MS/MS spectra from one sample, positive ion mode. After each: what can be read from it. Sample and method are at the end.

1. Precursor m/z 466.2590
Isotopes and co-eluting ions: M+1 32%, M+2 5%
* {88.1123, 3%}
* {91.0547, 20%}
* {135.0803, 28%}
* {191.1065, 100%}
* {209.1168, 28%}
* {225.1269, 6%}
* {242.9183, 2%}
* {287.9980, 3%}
C28H36NO5+; most likely C28H32O5 as [M+NH4]+. No structure assigned. Retention time: 229 s. CE 30.
Possible structures for C28H32O5 [M+NH4]+ (probability): CC(C)(c1ccc(OCC(O)COCc2ccccc2)cc1)c1ccc(OCC2CO2)cc1 (in silico): 0.19 | not listed: 0.81
Annotated peaks: 191.1065 = C12H15O2+ | 135.0803 = C9H11O+ | 91.0547 = C7H7+

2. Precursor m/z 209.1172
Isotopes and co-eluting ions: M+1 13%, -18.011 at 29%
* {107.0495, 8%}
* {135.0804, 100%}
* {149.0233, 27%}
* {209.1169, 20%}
Ion formula C12H17O3+; adduct and structure open. Possibly formed in the source. Retention time: 230 s. CE 30.
Annotated peaks: 209.1169 = C12H17O3+ precursor | 135.0804 = C9H11O+ (loss of C3H6O2) | 107.0495 = C7H7O+

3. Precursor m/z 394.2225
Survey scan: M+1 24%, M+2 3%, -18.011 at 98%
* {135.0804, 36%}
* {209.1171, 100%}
Best structure, with high confidence: Bisphenol A bis(2,3-dihydroxypropyl) ether, CC(C)(c1ccc(OCC(O)CO)cc1)c1ccc(OCC(O)CO)cc1 (C21H28O6, [M+NH4]+). Class: Benzene and substituted derivatives. Retention time: 231 s. CE 30.
Possible structures for C21H28O6 [M+NH4]+ (probability): Bisphenol A bis(2,3-dihydroxypropyl) ether, CC(C)(c1ccc(OCC(O)CO)cc1)c1ccc(OCC(O)CO)cc1: 0.93 | not listed: 0.07
Annotated peaks: 209.1171 = C12H17O3+ | 135.0804 = C9H11O+

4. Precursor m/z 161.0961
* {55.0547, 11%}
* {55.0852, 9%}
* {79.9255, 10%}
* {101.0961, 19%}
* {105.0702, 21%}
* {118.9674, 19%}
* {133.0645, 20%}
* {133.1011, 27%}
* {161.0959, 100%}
Ion formula C11H13O+; adduct and structure open. Retention time: 228 s. CE 30.
Possible structures for C11H12O [M+H]+ (probability): 4-ethyl-1,3-dihydroinden-2-one, CCc1cccc2c1CC(=O)C2: 0.43 | 2-[3-[(E)-prop-1-enyl]phenyl]oxirane, CC=Cc1cccc(C2CO2)c1: 0.08 | 4-[(E)-but-2-en-2-yl]benzaldehyde, CC=C(C)c1ccc(C=O)cc1: 0.04 | not listed: 0.45
Annotated peaks: 161.0959 = C11H13O+ precursor | 133.1011 = C10H13+ (loss of CO) | 133.0645 = C9H9O+ (loss of C2H4) | 105.0702 = C8H9+ (loss of C3H4O) | 55.0547 = C4H7+

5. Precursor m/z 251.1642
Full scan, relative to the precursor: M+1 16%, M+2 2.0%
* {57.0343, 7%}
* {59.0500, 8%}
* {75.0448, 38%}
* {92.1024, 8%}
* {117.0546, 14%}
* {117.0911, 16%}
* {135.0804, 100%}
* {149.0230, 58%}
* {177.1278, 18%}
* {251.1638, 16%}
Ion formula C15H23O3+; adduct and structure open. Retention time: 229 s. CE 30.
Annotated peaks: 251.1638 = C15H23O3+ precursor | 177.1278 = C12H17O+ (loss of C3H6O2) | 135.0804 = C9H11O+ | 117.0911 = C6H13O2+ | 117.0546 = C5H9O3+ | 75.0448 = C3H7O2+ | 59.0500 = C3H7O+ | 57.0343 = C3H5O+

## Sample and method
Species: Homo sapiens
Mass spectrometer: Thermo Q Exactive Orbitrap
Material: cultured CD34+-derived reticulocytes
Method: lipidomics, positive mode
Extract: MeOH:MeCN:H2O (5:3:2)
Data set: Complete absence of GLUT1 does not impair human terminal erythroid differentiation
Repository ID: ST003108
